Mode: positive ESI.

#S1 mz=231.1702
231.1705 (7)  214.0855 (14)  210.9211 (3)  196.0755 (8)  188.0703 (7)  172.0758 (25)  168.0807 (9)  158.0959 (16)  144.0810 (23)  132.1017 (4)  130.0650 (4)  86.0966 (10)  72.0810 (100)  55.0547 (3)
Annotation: C11H23N2O3+; most likely C11H22N2O3 as [M+H]+. No structure assigned. Likely class: Carboxylic acids and derivatives. Retention time: 69 s.
Ranked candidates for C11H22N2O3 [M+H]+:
Valylleucine, CC(C)CC(NC(=O)C(N)C(C)C)C(=O)O, p=0.18
ValylIsoleucine, CCC(C)C(NC(=O)C(N)C(C)C)C(=O)O, p=0.06
something else, p=0.76

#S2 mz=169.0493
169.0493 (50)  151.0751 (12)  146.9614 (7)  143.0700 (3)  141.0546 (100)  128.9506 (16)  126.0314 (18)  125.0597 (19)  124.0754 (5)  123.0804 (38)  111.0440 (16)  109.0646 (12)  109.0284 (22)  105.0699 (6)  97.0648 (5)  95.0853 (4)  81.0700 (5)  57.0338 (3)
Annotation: Fragment formulas: 141.0546 C7H9O3+, 109.0284 C6H5O2+. C8H9O4+; most likely C8H8O4 as [M+H]+. No structure assigned. Retention time: 84 s.
Ranked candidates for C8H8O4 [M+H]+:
2,6-Dimethoxyquinone, COC1=CC(=O)C=C(OC)C1=O, p=0.18
2,5-Dimethoxy-1,4-benzoquinone, COC1=CC(=O)C(OC)=CC1=O, p=0.14
4,5-dimethoxycyclohexa-3,5-diene-1,2-dione, COC1=CC(=O)C(=O)C=C1OC, p=0.05
3,5-dimethoxycyclohexa-3,5-diene-1,2-dione, COC1=CC(=O)C(=O)C(OC)=C1, p=0.04
something else, p=0.59

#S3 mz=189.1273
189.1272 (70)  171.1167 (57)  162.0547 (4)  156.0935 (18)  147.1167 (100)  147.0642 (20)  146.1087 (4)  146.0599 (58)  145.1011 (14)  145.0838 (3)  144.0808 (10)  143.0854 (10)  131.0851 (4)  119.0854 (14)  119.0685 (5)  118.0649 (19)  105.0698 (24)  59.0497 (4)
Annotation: Peaks explained: 171.1167 C13H15+, 147.1167 C11H15+, 145.1011 C11H13+, 105.0698 C8H9+. The ion is C13H17O+. Retention time: 67 s.

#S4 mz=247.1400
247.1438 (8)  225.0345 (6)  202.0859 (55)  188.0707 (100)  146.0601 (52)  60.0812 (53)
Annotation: Unknown. Retention time: 79 s.

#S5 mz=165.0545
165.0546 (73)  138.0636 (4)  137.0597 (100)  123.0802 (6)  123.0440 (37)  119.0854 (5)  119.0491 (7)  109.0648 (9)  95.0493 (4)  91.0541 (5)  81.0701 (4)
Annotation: Fragment formulas: 137.0597 C8H9O2+, 123.0440 C7H7O2+, 119.0491 C8H7O+, 109.0648 C7H9O+. The ion is C9H9O3+. Retention time: 70 s.

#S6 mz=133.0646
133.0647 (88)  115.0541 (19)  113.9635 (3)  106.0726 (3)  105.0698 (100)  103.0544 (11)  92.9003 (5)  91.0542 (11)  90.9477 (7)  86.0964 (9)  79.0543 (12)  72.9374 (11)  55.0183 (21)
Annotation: Fragment formulas: 115.0541 C9H7+, 105.0698 C8H9+, 79.0543 C6H7+, 55.0183 C3H3O+. The ion is C9H9O+. Retention time: 68 s.

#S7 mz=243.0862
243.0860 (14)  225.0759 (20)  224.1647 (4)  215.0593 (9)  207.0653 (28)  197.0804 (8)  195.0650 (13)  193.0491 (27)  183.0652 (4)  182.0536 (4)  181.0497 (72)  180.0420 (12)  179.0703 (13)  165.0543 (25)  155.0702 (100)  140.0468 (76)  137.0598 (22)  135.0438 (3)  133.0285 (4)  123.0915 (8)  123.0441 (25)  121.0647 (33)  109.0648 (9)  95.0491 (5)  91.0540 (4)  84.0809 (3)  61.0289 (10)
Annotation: Fragments: 207.0653 C11H11O4+, 193.0491 C10H9O4+, 181.0497 C9H9O4+, 165.0543 C9H9O3+, 155.0702 C8H11O3+, 121.0647 C8H9O+. C11H15O6+; most likely C11H14O6 as [M+H]+. No structure assigned. Likely class: Organooxygen compounds. Retention time: 67 s.
Ranked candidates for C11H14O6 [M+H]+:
2,3-dihydroxy-1-(4-hydroxy-3,5-dimethoxyphenyl)propan-1-one, COc1cc(C(=O)C(O)CO)cc(OC)c1O, p=0.48
methyl 2-hydroxy-2-(4-hydroxy-3,5-dimethoxyphenyl)acetate, COC(=O)C(O)c1cc(OC)c(O)c(OC)c1, p=0.04
something else, p=0.48

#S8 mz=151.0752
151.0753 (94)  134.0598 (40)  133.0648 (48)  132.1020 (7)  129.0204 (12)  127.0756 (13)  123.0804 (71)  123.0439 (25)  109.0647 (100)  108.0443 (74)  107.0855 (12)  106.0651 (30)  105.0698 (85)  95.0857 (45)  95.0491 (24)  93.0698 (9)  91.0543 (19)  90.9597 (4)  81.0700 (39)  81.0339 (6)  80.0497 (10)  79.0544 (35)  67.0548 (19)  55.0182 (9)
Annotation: Fragments: 109.0647 C7H9O+, 105.0698 C8H9+. The ion is C9H11O2+. Retention time: 77 s.

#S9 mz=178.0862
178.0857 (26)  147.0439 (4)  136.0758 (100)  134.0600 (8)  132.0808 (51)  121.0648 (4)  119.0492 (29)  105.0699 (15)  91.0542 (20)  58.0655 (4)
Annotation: Fragment formulas: 136.0758 C8H10NO+, 134.0600 C8H8NO+, 132.0808 C9H10N+, 119.0492 C8H7O+, 105.0699 C8H9+, 91.0542 C7H7+. The ion is C10H12NO2+. Retention time: 66 s.

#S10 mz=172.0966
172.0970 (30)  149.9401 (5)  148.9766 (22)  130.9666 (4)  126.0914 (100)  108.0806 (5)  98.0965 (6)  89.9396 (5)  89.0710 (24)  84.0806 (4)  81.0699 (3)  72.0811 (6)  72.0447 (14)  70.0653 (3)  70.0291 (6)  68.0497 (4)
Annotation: Fragment formulas: 126.0914 C7H12NO+, 108.0806 C7H10N+, 98.0965 C6H12N+, 72.0811 C4H10N+, 72.0447 C3H6NO+, 70.0291 C3H4NO+. The ion is C8H14NO3+. Retention time: 86 s.

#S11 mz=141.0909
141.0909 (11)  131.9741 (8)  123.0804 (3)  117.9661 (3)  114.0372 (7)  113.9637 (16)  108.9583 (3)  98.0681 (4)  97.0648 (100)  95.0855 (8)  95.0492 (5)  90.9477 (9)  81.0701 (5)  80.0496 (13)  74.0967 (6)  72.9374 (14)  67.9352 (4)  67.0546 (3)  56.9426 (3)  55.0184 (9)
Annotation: Fragment formulas: 97.0648 C6H9O+, 55.0184 C3H3O+. The ion is C8H13O2+. Retention time: 61 s.
Ranked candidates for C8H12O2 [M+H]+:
ethenyl hex-2-enoate, C=COC(=O)C=CCCC, p=0.23
6-ethenoxyhex-1-en-3-one, C=COCCCC(=O)C=C, p=0.07
CCCC=CC(=O)CC=O (in silico), p=0.05
5-oxooct-6-enal, CC=CC(=O)CCCC=O, p=0.04
ethenyl 4-methylpent-2-enoate, C=COC(=O)C=CC(C)C, p=0.04
something else, p=0.57

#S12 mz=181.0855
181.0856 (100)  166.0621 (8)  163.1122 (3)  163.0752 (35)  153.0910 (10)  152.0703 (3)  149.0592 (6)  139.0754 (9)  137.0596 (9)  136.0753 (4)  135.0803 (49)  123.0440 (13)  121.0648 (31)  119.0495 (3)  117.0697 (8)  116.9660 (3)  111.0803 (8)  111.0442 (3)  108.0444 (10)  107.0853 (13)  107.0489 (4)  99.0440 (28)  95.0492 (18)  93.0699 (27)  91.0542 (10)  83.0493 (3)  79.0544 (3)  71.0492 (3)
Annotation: Fragment formulas: 163.0752 C10H11O2+, 135.0803 C9H11O+, 121.0648 C8H9O+, 99.0440 C5H7O2+, 95.0492 C6H7O+, 93.0699 C7H9+. The ion is C10H13O3+. Retention time: 76 s.

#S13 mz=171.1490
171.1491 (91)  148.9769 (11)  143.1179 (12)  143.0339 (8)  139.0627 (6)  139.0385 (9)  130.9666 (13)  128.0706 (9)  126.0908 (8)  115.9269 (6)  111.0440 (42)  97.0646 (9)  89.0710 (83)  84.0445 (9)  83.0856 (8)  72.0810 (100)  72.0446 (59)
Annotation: Fragment formulas: 89.0710 C3H9N2O+, 72.0810 C4H10N+, 72.0446 C3H6NO+. C9H19N2O+; most likely C9H18N2O as [M+H]+. No structure assigned. Retention time: 61 s.
Ranked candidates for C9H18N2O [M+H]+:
3-Cyclohexyl-1,1-dimethylurea, CN(C)C(=O)NC1CCCCC1, p=0.16
something else, p=0.84

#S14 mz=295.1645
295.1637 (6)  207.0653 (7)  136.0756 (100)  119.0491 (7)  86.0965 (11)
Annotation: Diagnostic: 136.0756 tyrosine immonium, 86.0965 leucine/isoleucine immonium. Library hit: H-Tyr-Leu-OH; C15H22N2O4; [M+H]+; CC(C)CC(NC(=O)C(N)Cc1ccc(O)cc1)C(=O)O. Alternative with the same formula: H-Tyr-Ile-OH (CCC(C)C(NC(=O)C(N)Cc1ccc(O)cc1)C(=O)O). Belongs to Carboxylic acids and derivatives. Retention time: 82 s.

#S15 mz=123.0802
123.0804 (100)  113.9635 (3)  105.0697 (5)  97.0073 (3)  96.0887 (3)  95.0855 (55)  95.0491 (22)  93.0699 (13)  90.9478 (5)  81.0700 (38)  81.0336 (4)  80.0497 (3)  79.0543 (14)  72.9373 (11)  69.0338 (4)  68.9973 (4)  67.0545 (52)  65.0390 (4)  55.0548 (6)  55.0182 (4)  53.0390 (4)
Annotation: Fragment formulas: 95.0855 C7H11+, 95.0491 C6H7O+, 81.0700 C6H9+, 67.0545 C5H7+. The ion is C8H11O+. Retention time: 79 s.

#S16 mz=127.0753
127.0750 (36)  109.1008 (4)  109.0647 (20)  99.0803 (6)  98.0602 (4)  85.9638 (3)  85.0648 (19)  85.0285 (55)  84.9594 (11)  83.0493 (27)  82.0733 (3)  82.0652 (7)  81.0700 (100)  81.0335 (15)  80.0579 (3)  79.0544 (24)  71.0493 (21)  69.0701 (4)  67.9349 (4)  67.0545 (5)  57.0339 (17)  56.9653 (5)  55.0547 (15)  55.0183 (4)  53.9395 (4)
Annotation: Peaks explained: 85.0285 C4H5O2+, 83.0493 C5H7O+, 81.0700 C6H9+. C7H11O2+; most likely C7H10O2 as [M+H]+. No structure assigned. Retention time: 75 s.
Ranked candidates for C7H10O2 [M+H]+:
2-oxohept-3-enal, CCCC=CC(=O)C=O, p=0.04
5-propylfuran-3-one, CCCC1=CC(=O)CO1, p=0.04
2-propylbut-2-enedial, CCCC(C=O)=CC=O, p=0.04
4-oxohept-2-enal, CCCC(=O)C=CC=O, p=0.04
something else, p=0.84

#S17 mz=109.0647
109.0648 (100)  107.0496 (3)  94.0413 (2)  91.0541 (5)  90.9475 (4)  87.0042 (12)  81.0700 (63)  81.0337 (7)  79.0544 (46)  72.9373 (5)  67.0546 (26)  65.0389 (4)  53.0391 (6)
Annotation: Fragment formulas: 81.0700 C6H9+, 79.0544 C6H7+. The ion is C7H9O+. Retention time: 81 s.

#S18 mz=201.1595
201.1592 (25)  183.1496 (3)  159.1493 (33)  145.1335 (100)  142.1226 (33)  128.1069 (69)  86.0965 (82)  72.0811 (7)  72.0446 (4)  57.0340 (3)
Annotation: Assigned ions: 145.1335 C7H17N2O+, 142.1226 C8H16NO+, 128.1069 C7H14NO+, 86.0965 C5H12N+. C10H20N2O2, [M+H]+, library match (level 2). SMILES CCC(=O)NCCCCCNC(C)=O A positional isomer or stereoisomer could give the same spectrum. Retention time: 77 s.

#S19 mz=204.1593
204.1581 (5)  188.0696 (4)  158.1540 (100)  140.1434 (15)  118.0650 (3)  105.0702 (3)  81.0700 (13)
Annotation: Assigned ions: 158.1540 C9H20NO+, 140.1434 C9H18N+, 81.0700 C6H9+. C10H22NO3+; most likely C10H21NO3 as [M+H]+. No structure assigned. Likely class: Carboxylic acids and derivatives. Retention time: 68 s.
Ranked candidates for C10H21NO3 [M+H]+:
NC(CCCCCCCCO)C(=O)O (in silico), p=0.17
something else, p=0.83

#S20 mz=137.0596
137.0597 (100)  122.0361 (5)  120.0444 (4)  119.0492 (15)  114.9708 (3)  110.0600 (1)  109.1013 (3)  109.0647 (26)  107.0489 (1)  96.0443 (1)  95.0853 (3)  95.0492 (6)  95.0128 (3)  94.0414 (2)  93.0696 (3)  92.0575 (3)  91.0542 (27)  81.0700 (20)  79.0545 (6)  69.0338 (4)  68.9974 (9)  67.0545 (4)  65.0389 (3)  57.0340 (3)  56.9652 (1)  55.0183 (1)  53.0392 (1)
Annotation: Assigned ions: 119.0492 C8H7O+, 109.0647 C7H9O+, 91.0542 C7H7+, 81.0700 C6H9+. The ion is C8H9O2+. Retention time: 70 s.

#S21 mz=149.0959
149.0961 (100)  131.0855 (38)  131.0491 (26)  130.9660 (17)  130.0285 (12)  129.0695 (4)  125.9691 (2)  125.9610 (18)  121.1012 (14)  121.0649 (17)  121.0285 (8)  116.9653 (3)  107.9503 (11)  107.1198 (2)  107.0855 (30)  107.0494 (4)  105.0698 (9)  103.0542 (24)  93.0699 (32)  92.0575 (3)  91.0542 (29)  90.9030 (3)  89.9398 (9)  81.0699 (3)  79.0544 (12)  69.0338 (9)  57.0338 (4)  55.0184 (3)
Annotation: The ion is C10H13O+. Retention time: 79 s.

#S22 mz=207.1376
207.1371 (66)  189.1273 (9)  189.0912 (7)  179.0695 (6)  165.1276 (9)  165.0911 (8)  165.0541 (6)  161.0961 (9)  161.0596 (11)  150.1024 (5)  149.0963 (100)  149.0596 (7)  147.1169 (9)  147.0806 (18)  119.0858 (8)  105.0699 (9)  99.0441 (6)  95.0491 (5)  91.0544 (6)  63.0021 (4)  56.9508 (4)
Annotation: Main product ions: 161.0961 C11H13O+, 149.0963 C10H13O+, 147.1169 C11H15+, 147.0806 C10H11O+. The ion is C13H19O2+. Retention time: 80 s.

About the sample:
Sample origin: Homo sapiens
MS platform: Q Exactive
Sample metadata: treatment: sleep restriction/sleep loss; method: C18 reverse phase, positive mode, Q Exactive; material: stool; time: visit 1; extract: ethanol-water (9:1)
Study: ONR Primary - Stool
MassIVE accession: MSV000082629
